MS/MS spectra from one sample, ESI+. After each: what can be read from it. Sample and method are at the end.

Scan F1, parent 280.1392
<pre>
#1 263.1325 85
#2 262.1284 1000 (C11H20NO6+ loss of H2O)
#3 244.1179 398 (C11H18NO5+ loss of 2 H2O)
#4 226.1078 126 (C11H16NO4+ loss of 3 H2O)
#5 216.1222 229 (C10H18NO4+ loss of CH2O2 + H2O)
#6 208.0970 93 (C11H14NO3+ loss of H8O4)
#7 198.1135 73 (C10H16NO3+ loss of CH6O4)
#8 196.0977 161 (C10H14NO3+ loss of CH8O4)
#9 180.1018 47 (C10H14NO2+)
#10 178.0853 60
#11 164.0700 47
#12 161.0688 50
#13 154.0864 48 (C8H12NO2+)
#14 144.0644 45 (C6H10NO3+)
#15 142.0861 278 (C7H12NO2+)
#16 130.0861 204 (C6H12NO2+)
#17 127.0386 43 (C6H7O3+)
#18 112.0755 216 (C6H10NO+)
#19 101.0604 145
#20 100.0754 149 (C5H10NO+)
#21 97.0287 85 (C5H5O2+)
#22 84.0808 160 (C5H10N+)
</pre>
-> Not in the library, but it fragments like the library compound (CC(CO)NC(C=O)C(O)C(O)C(O)CO) offset by +42.0106 = +C2H2O. So [M+H]+ of C11H21NO7. The formula is firmer than the structure. Elutes at 0.3 min.

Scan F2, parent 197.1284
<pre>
#1 197.1281 74 (C10H17N2O2+ (precursor))
#2 192.9873 82
#3 180.1195 69
#4 179.1186 869 (C10H15N2O+ loss of H2O)
#5 176.9793 271
#6 174.9810 583
#7 156.9750 200
#8 152.1267 65
#9 151.1230 1000 (C9H15N2+ loss of CH2O2)
#10 140.0467 155
#11 138.9636 107
#12 137.1064 114 (C8H13N2+ loss of C2H4O2)
#13 136.0757 89 (C8H10NO+ loss of C2H7NO)
#14 125.0015 85
#15 122.0825 87
#16 119.0623 62
#17 109.0758 64 (C6H9N2+ loss of C4H8O2)
#18 106.9916 98
#19 96.0663 75
#20 95.0610 124 (C5H7N2+)
#21 82.0525 298
#22 81.0453 137 (C4H5N2+)
</pre>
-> Ion C10H17N2O2+, likely [M+H]+ of C10H16N2O2; structure open. Elutes at 0.8 min.
Possible structures for C10H16N2O2 [M+H]+ (probability): 7-(1H-imidazol-2-yl)heptanoic acid, O=C(O)CCCCCCc1ncc[nH]1 (0.15); 7-(1H-imidazol-5-yl)heptanoic acid, O=C(O)CCCCCCc1cnc[nH]1 (0.08); none of these (0.77)

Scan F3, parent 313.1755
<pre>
#1 313.1756 775 (C15H25N2O5+ (precursor))
#2 311.1983 176
#3 311.1456 160
#4 295.1651 304 (C15H23N2O4+ loss of H2O)
#5 294.9185 208
#6 284.0225 147
#7 277.1559 679 (C15H21N2O3+ loss of 2 H2O)
#8 266.0305 163
#9 260.1477 198
#10 259.1445 1000 (C15H19N2O2+ loss of 3 H2O)
#11 253.1544 253 (C13H21N2O3+ loss of C2H4O2)
#12 251.1747 234 (C14H23N2O2+ loss of CH2O3)
#13 249.1573 444
#14 243.0526 157
#15 235.1431 258 (C13H19N2O2+ loss of C2H6O3)
#16 233.1640 167 (C14H21N2O+ loss of CH4O4)
#17 231.1495 521 (C14H19N2O+ loss of CH6O4)
#18 211.1452 260 (C11H19N2O2+)
#19 203.1528 212 (C13H19N2+)
#20 193.1325 157 (C11H17N2O+)
#21 149.0598 646 (C9H9O2+)
#22 105.0342 364 (C7H5O+)
</pre>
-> Composition C15H25N2O5+; not identified further. Elutes at 2.5 min.

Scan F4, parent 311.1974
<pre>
#1 311.1977 1000 (C16H27N2O4+ (precursor))
#2 309.1775 50
#3 309.1325 57
#4 295.2005 68
#5 295.0974 33
#6 295.0442 45
#7 294.1901 123
#8 293.1873 692 (C16H25N2O3+ loss of H2O)
#9 277.1926 44
#10 277.0329 61
#11 265.1944 60
#12 249.0659 38
#13 235.0846 42
#14 231.0577 36
#15 221.1665 56 (C13H21N2O+ loss of C3H6O3)
#16 217.0764 54
#17 211.1454 82 (C11H19N2O2+)
#18 194.1353 38
#19 193.1346 406 (C11H17N2O+)
#20 181.0509 75 (C9H9O4+)
#21 165.1385 89 (C10H17N2+)
#22 98.9760 58
</pre>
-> Composition C16H27N2O4+; not identified further. Elutes at 3.0 min.

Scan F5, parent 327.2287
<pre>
#1 327.2290 472 (C17H31N2O4+ (precursor))
#2 325.2134 44
#3 325.1620 70
#4 311.2219 31
#5 310.2212 168
#6 309.2186 1000 (C17H29N2O3+ loss of H2O)
#7 292.2119 138
#8 291.2071 751 (C17H27N2O2+ loss of 2 H2O)
#9 285.0991 34
#10 273.1969 97 (C17H25N2O+ loss of 3 H2O)
#11 251.1758 30
#12 238.1657 116
#13 237.1601 648 (C13H21N2O2+ loss of C4H10O2)
#14 235.0882 33
#15 219.1492 169
#16 217.0770 54
#17 215.0568 46
#18 192.1580 50
#19 191.1546 496 (C12H19N2+)
#20 181.0503 157
#21 123.0925 32
#22 110.0834 38
</pre>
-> Ion C17H31N2O4+, likely [M+H]+ of C17H30N2O4; structure open. Elutes at 3.1 min.

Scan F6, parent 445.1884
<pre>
#1 443.2718 116
#2 409.1646 82 (C24H25O6+ loss of 2 H2O)
#3 303.0885 442 (C16H15O6+)
#4 293.1394 256 (C16H21O5+)
#5 285.0798 116
#6 276.1338 116
#7 275.1293 566 (C16H19O4+)
#8 257.1174 90 (C16H17O3+)
#9 248.1399 144
#10 247.1342 688 (C15H19O3+)
#11 181.0503 154 (C9H9O4+)
#12 179.0722 87 (C10H11O3+)
#13 177.0546 131 (C10H9O3+)
#14 167.0711 143 (C9H11O3+)
#15 165.0558 190 (C9H9O3+)
#16 163.0388 230 (C9H7O3+)
#17 153.0557 218 (C8H9O3+)
#18 152.0428 114
#19 151.0397 1000 (C8H7O3+)
#20 147.0440 239 (C9H7O2+)
#21 139.0396 186 (C7H7O3+)
#22 123.0445 483 (C7H7O2+)
</pre>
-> Composition C24H29O8+; not identified further. Elutes at 3.2 min.

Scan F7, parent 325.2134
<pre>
#1 325.2135 1000 (C17H29N2O4+ (precursor))
#2 323.1922 61
#3 323.1497 76
#4 312.1123 30
#5 309.2137 30
#6 308.2073 115
#7 307.2039 820 (C17H27N2O3+ loss of H2O)
#8 306.2112 46
#9 301.1346 87
#10 290.1955 68
#11 289.1932 338 (C17H25N2O2+ loss of 2 H2O)
#12 288.1969 31
#13 283.1238 51
#14 279.2099 75
#15 261.1983 129 (C16H25N2O+ loss of CH2O2 + H2O)
#16 247.0871 64
#17 229.0768 40
#18 215.0230 31
#19 211.0678 31
#20 181.0523 42
#21 151.0760 38 (C9H11O2+)
#22 137.0609 37 (C8H9O2+)
</pre>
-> Ion C17H29N2O4+, likely [M+H]+ of C17H28N2O4; structure open. Elutes at 3.4 min.

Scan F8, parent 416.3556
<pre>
#1 416.3556 1000 (C27H46NO2+ (precursor))
#2 399.3459 52
#3 398.3454 162 (C27H44NO+ loss of H2O)
#4 387.2077 19
#5 369.1977 13
#6 295.1481 13
#7 274.2274 39
#8 273.2232 190 (C19H29O+)
#9 272.1880 50
#10 256.2152 24
#11 255.2124 137 (C19H27+)
#12 242.2131 59
#13 173.1347 14
#14 162.1362 23
#15 161.1335 191 (C12H17+)
#16 159.1181 23 (C12H15+)
#17 147.1172 39 (C11H15+)
#18 145.1022 18 (C11H13+)
#19 126.1284 27 (C8H16N+)
#20 124.1120 14 (C8H14N+)
#21 114.0918 27 (C6H12NO+)
#22 107.0862 16 (C8H11+)
</pre>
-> [M+H]+ of C27H45NO2. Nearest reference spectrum Tomatidine, CC1CCC2(NC1)OC1CC3C4CCC5CC(O)CCC5(C)C4CCC3(C)C1C2C; the fit is partial, so an isomer is as likely. Class: Lipids and lipid-like molecules > Steroids and steroid derivatives. Elutes at 5.0 min.

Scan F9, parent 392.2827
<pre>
#1 392.2826 1000 (C23H38NO4+ (precursor))
#2 390.2867 70
#3 390.2323 27
#4 389.2827 37
#5 376.2854 66
#6 375.2747 204
#7 374.2719 664 (C23H36NO3+ loss of H2O)
#8 356.2571 38 (C23H34NO2+ loss of 2 H2O)
#9 348.2917 22
#10 347.2799 26
#11 346.2755 98 (C22H36NO2+ loss of CH2O2)
#12 250.1816 48 (C15H24NO2+)
#13 149.0995 20
</pre>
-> Composition C23H38NO4+; not identified further. Elutes at 5.0 min.

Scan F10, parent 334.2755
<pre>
#1 334.2754 1000 (C21H36NO2+ (precursor))
#2 332.2592 18
#3 319.2755 51
#4 318.2815 17
#5 317.2693 14
#6 317.2120 27
#7 316.2673 42
#8 195.1005 18
#9 166.0591 36
#10 165.0554 56
#11 150.0637 35
#12 149.0600 88 (C9H9O2+)
#13 135.1186 22 (C10H15+)
#14 125.0959 22 (C8H13O+)
#15 121.0981 16
#16 121.0282 46 (C7H5O2+)
#17 109.1009 33 (C8H13+)
#18 107.0857 30 (C8H11+)
#19 105.0326 34 (C7H5O+)
#20 95.0830 24
#21 81.0699 17 (C6H9+)
#22 80.0497 66 (C5H6N+)
</pre>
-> Composition C21H36NO2+; not identified further. Elutes at 5.2 min.
Possible structures for C21H36NO2 [M]+ (probability): 16-pyridin-1-ium-1-ylhexadecanoic acid, O=C(O)CCCCCCCCCCCCCCC[n+]1ccccc1 (0.23); none of these (0.77)

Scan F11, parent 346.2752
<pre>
#1 346.2753 1000 (C22H36NO2+ (precursor))
#2 344.2608 42
#3 330.2818 18
#4 328.2635 27 (C22H34NO+ loss of H2O)
#5 263.0834 15
#6 256.2656 22
#7 174.1290 23 (C12H16N+)
#8 165.0550 31
#9 160.1119 64 (C11H14N+)
#10 149.0596 56 (C9H9O2+)
#11 147.1073 16
#12 146.0982 16
#13 141.0194 18
#14 134.0995 24
#15 132.0817 43 (C9H10N+)
#16 131.0855 16 (C10H11+)
#17 125.0968 21 (C8H13O+)
#18 119.0863 27 (C9H11+)
#19 107.0850 16 (C8H11+)
#20 105.0350 32 (C7H5O+)
#21 91.0531 17 (C7H7+)
#22 81.0704 14 (C6H9+)
</pre>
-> Best ion formula, uncertain: C22H36NO2+. Elutes at 5.3 min.
Possible structures for C22H35NO2 [M+H]+ (probability): COC1CC2(C)C(C#N)CCC2C2CCC3C(C)C(O)CCC3(C)C12 (0.13); COC1CC2(C)C(C#N)CCC2C2CCC3CC(O)C(C)CC3(C)C12 (0.09); Dihydroatisine, C=C1C2CCC3(CCC4C5(C)CCCC4(CN(CCO)C5)C3C2)C1O (0.05); none of these (0.73)

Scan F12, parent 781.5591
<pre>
#1 392.2870 127
#2 391.2836 450 (C24H39O4+)
#3 375.2796 35
#4 374.2763 280
#5 373.2730 1000 (C24H37O3+)
#6 356.2657 222
#7 355.2625 817 (C24H35O2+)
#8 338.2556 48
#9 337.2519 180 (C24H33O+)
#10 327.2670 30
#11 310.2604 117
#12 309.2570 458 (C23H33+)
</pre>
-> Composition C48H77O8+; not identified further. Likely class: Steroids and steroid derivatives. Elutes at 5.6 min.

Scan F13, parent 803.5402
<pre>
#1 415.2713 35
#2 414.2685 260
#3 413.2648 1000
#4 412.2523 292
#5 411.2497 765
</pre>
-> Composition C48H76NaO8+; not identified further. Likely class: Steroids and steroid derivatives. Elutes at 5.7 min.

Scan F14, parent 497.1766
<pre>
#1 497.1766 1000 (C25H30NaO9+ (precursor))
#2 495.3733 17
#3 495.2908 32
#4 494.3111 11
#5 447.2550 12
#6 445.2245 30
#7 444.3120 10
#8 381.0914 19 (C19H18NaO7+)
#9 376.1442 36
#10 375.1409 169
#11 325.2507 11
#12 317.0947 10
#13 278.0710 46
#14 277.0675 312
#15 261.1081 32 (C13H18NaO4+)
#16 233.0758 16 (C11H14NaO4+)
#17 163.0761 11
#18 147.1166 12
#19 133.0857 12
#20 129.0518 105 (C4H10NaO3+)
#21 109.1025 11
#22 105.0344 12
</pre>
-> Ion C25H30NaO9+, likely [M+Na]+ of C25H30O9; structure open. Likely class: Benzene and substituted derivatives. Elutes at 5.7 min.

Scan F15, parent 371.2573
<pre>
#1 369.2606 883
#2 355.2620 731
#3 353.1941 245
#4 337.2512 216
#5 325.2513 399 (C23H33O+ loss of CH2O2)
#6 307.2409 197 (C23H31+ loss of CH2O2 + H2O)
#7 255.2085 159 (C19H27+)
#8 213.1633 222 (C16H21+)
#9 211.1480 280 (C16H19+)
#10 199.1471 392 (C15H19+)
#11 183.1163 201 (C14H15+)
#12 169.1016 171 (C13H13+)
#13 161.1310 420 (C12H17+)
#14 159.1165 245 (C12H15+)
#15 157.1013 206 (C12H13+)
#16 147.1166 1000 (C11H15+)
#17 145.1007 711 (C11H13+)
#18 133.1014 300 (C10H13+)
#19 121.1021 190 (C9H13+)
#20 119.0855 277 (C9H11+)
#21 107.0860 168 (C8H11+)
#22 105.0694 170 (C8H9+)
</pre>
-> Composition C24H35O3+; not identified further. Elutes at 5.7 min.

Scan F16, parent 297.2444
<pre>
#1 297.2430 80 (C18H33O3+ (precursor))
#2 261.2232 54 (C18H29O+ loss of 2 H2O)
#3 251.2378 153 (C17H31O+ loss of CH2O2)
#4 184.1419 57
#5 183.1395 1000 (C11H19O2+)
#6 169.1604 247 (C11H21O+)
#7 169.1241 504 (C10H17O2+)
#8 155.1444 141 (C10H19O+)
#9 153.1288 178 (C10H17O+)
#10 149.1341 70 (C11H17+)
#11 135.1170 166 (C10H15+)
#12 121.1018 74 (C9H13+)
#13 113.0610 71 (C6H9O2+)
#14 109.1013 298 (C8H13+)
#15 107.0858 156 (C8H11+)
#16 105.0702 68 (C8H9+)
#17 95.0860 504 (C7H11+)
#18 93.0698 176 (C7H9+)
#19 83.0860 84 (C6H11+)
#20 81.0700 347 (C6H9+)
#21 69.0701 54 (C5H9+)
#22 67.0559 83 (C5H7+)
</pre>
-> Composition C18H33O3+; not identified further. Elutes at 7.0 min.

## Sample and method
Organism: Homo sapiens
Acquired on: impact
Run details: clinical group: healthy; extract: methanol-water (1:1); method: C18 reverse phase, positive ESI, Bruker Maxis Impact; material: feces
Dataset: SEED Grants - - Fecal
